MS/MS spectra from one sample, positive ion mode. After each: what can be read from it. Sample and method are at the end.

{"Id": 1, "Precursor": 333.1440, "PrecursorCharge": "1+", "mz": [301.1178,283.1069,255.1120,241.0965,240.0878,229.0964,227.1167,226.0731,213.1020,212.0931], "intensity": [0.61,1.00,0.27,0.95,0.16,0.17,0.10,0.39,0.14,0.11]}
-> Likely formula C17H20N2O5 ([M+H]+, ion C17H21N2O5+). Retention 285 s.
Assigned peaks: m/z 212.0931 C13H12N2O+•; m/z 213.1020 C13H13N2O+; m/z 226.0731 C13H10N2O2+•; m/z 227.1167 C14H15N2O+; m/z 229.0964 C13H13N2O2+; m/z 241.0965 C14H13N2O2+ loss of C3H8O3; m/z 255.1120 C15H15N2O2+ loss of C2H6O3; m/z 283.1069 C16H15N2O3+ loss of CH6O2; m/z 301.1178 C16H17N2O4+ loss of CH4O

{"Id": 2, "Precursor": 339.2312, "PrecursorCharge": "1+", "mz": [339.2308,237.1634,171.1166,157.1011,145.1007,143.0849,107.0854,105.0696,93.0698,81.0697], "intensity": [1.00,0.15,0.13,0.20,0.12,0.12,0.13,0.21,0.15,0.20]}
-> Ion formula C23H31O2+; adduct and structure open. Retention 285 s.
Assigned peaks: m/z 81.0697 C6H9+; m/z 93.0698 C7H9+; m/z 105.0696 C8H9+; m/z 107.0854 C8H11+; m/z 143.0849 C11H11+; m/z 145.1007 C11H13+; m/z 157.1011 C12H13+; m/z 171.1166 C13H15+; m/z 237.1634 C18H21+; m/z 339.2308 precursor

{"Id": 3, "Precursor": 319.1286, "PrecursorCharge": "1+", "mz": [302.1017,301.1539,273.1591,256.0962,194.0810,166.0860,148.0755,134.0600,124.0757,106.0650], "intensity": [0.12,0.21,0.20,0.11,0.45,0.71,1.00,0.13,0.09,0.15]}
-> Tentative composition C16H19N2O5+. Retention 288 s.
Assigned peaks: m/z 106.0650 C7H8N+; m/z 124.0757 C7H10NO+; m/z 134.0600 C8H8NO+; m/z 148.0755 C9H10NO+; m/z 166.0860 C9H12NO2+; m/z 194.0810 C10H12NO3+; m/z 256.0962 C15H14NO3+ loss of CH5NO2; m/z 302.1017 C16H16NO5+ loss of NH3

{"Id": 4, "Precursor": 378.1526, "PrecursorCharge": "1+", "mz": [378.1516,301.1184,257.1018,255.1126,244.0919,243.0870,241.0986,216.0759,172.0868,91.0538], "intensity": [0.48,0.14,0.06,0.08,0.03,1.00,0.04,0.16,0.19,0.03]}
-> Unassigned. Retention 293 s.

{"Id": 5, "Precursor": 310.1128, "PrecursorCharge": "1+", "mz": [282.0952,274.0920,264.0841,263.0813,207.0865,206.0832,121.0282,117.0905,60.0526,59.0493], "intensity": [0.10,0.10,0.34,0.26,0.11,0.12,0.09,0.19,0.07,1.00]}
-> Likely formula C11H19NO9 ([M+H]+, ion C11H20NO9+). Likely class: Organooxygen compounds. Retention 297 s.
Chance of each structure for C11H19NO9 [M+H]+: N-acetylneuraminate, CC(=O)NC1C(O)CC(O)(C(=O)O)OC1C(O)C(O)CO, p=27%; Aceneuramic acid, CC(=O)NC(C(O)CC(=O)C(=O)O)C(O)C(O)C(O)CO, p=15%; CC(=O)NC(C(O)C(O)CO)C1OC(O)(C(=O)O)CC1O, p=10%; CC(=O)NC1C(O)CC2(OC1C(O)C(O)CO)OC2(O)O, p=4%; CN(C=O)C1C(O)CC(O)(C(=O)O)OC1C(O)C(O)CO, p=3%; not listed, p=41%
Assigned peaks: m/z 59.0493 C3H7O+; m/z 117.0905 C6H13O2+; m/z 121.0282 C7H5O2+; m/z 207.0865 C8H15O6+; m/z 274.0920 C11H16NO7+ loss of 2 H2O

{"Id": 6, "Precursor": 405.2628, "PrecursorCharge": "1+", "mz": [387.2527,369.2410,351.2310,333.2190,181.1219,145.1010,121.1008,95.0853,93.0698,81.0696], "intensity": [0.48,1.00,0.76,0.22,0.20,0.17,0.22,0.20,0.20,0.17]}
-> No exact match. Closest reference: Dehydrocholic acid, CC(CCC(=O)O)C1CCC2C3C(=O)CC4CC(=O)CCC4(C)C3CC(=O)C12C ([M+H]+ 403.2479), shifted by +2.0157 (+H2). 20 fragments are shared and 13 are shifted. That gives C24H36O5 ([M+H]+). The formula is firmer than the structure. Retention 311 s.
Assigned peaks: m/z 81.0696 C6H9+; m/z 93.0698 C7H9+; m/z 95.0853 C7H11+; m/z 121.1008 C9H13+; m/z 145.1010 C11H13+; m/z 351.2310 C24H31O2+ loss of 3 H2O; m/z 369.2410 C24H33O3+ loss of 2 H2O; m/z 387.2527 C24H35O4+ loss of H2O

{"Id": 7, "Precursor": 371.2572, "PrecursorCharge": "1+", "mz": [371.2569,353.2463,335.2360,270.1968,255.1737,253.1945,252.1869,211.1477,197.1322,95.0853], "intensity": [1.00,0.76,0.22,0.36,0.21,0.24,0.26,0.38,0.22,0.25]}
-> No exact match. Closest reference: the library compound, CC1(C(=O)O)CCCC2(C)C1CCC13CC(CCC21)C1(CO)OC31 ([M+H-H2O]+ 317.2111), shifted by +54.0470 (+C4H6). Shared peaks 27, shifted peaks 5. That gives C24H35O3+. Treat the relationship as a lead only. Retention 313 s.
Assigned peaks: m/z 95.0853 C7H11+; m/z 197.1322 C15H17+; m/z 211.1477 C16H19+; m/z 253.1945 C19H25+; m/z 335.2360 C24H31O+ loss of 2 H2O; m/z 353.2463 C24H33O2+ loss of H2O; m/z 371.2569 precursor

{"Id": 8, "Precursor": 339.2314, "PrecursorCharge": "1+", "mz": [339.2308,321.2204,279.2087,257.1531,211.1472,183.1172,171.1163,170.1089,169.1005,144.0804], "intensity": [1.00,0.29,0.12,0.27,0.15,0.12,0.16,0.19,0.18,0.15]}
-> Ion formula C23H31O2+; adduct and structure open. Retention 316 s.
Assigned peaks: m/z 169.1005 C13H13+; m/z 170.1089 C13H14+•; m/z 171.1163 C13H15+; m/z 183.1172 C14H15+; m/z 211.1472 C16H19+; m/z 257.1531 C17H21O2+ loss of C6H10; m/z 321.2204 C23H29O+ loss of H2O; m/z 339.2308 precursor

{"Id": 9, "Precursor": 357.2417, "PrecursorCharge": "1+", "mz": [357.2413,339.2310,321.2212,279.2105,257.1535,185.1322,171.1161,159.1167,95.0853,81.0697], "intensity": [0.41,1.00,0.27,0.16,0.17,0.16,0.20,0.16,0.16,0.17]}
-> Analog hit: Gitoxigenin | CC12CCC(O)CC1CCC1C2CCC2(C)C(C3=CC(=O)OC3)C(O)CC12O | [M+H-H2O]+ | delta -15.9949 | -O. 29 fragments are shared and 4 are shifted. That gives C23H33O3+. Treat the relationship as a lead only. Retention 317 s.
Assigned peaks: m/z 81.0697 C6H9+; m/z 95.0853 C7H11+; m/z 159.1167 C12H15+; m/z 171.1161 C13H15+; m/z 185.1322 C14H17+; m/z 321.2212 C23H29O+ loss of 2 H2O; m/z 339.2310 C23H31O2+ loss of H2O; m/z 357.2413 precursor

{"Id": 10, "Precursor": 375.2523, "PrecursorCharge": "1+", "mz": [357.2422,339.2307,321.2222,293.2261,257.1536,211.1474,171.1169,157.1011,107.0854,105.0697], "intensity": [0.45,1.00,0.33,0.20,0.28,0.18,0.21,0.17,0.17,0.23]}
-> Ion formula C23H35O4+; adduct and structure open. Likely class: Steroids and steroid derivatives. Retention 317 s.
Chance of each structure: Digitoxigenin, CC12CCC(O)CC1CCC1C2CCC2(C)C(C3=CC(=O)OC3)CCC12O as [M+H]+, p=48%; CC(CC(=O)O)C1CCC2C3C(=O)CC4CC(O)CCC4(C)C3CC(O)C12C as [M+H-H2O]+, p=9%; CC12CCC(O)CC1CCC1C2CC(O)C2(C)C(C3=CC(=O)OC3)CCC12 as [M+H]+, p=5%; CC12CCC(O)CC1CCC1C2CCC2(C)C1CCC2(O)C1=CC(=O)OC1 as [M+H]+, p=4%; CC12CCC(O)CC1CCC1(O)C2CCC2(C)C(C3=CC(=O)OC3)CCC21 as [M+H]+, p=4%; not listed, p=30%
Assigned peaks: m/z 105.0697 C8H9+; m/z 107.0854 C8H11+; m/z 157.1011 C12H13+; m/z 171.1169 C13H15+; m/z 211.1474 C16H19+; m/z 257.1536 C17H21O2+; m/z 293.2261 C22H29+ loss of CH6O4; m/z 339.2307 C23H31O2+ loss of 2 H2O; m/z 357.2422 C23H33O3+ loss of H2O

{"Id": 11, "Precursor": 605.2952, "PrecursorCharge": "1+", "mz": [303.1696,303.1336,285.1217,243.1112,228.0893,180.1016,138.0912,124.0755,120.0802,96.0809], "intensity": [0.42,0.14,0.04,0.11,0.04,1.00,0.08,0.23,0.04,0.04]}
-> Ion formula C33H41N4O7+; adduct and structure open. Likely class: Tetrapyrroles and derivatives. Retention 318 s.
Assigned peaks: m/z 120.0802 C8H10N+; m/z 124.0755 C7H10NO+; m/z 138.0912 C8H12NO+; m/z 180.1016 C10H14NO2+; m/z 303.1336 C16H19N2O4+; m/z 303.1696 C17H23N2O3+

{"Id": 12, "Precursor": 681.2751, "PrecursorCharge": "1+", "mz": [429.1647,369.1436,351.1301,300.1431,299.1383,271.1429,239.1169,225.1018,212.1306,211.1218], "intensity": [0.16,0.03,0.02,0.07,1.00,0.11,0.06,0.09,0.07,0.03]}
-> No annotation. Retention 337 s.

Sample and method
Organism: Mus musculus
Acquired on: Q Exactive
Study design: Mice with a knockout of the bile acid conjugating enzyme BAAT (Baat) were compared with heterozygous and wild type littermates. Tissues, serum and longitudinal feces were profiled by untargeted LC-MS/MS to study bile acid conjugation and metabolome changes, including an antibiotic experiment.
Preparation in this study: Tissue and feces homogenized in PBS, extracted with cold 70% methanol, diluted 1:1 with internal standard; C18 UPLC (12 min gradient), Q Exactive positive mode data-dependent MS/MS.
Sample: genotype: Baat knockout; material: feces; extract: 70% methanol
Project: BAAT knockout mouse metabolome
Keywords: Mouse, bile acid, BAAT
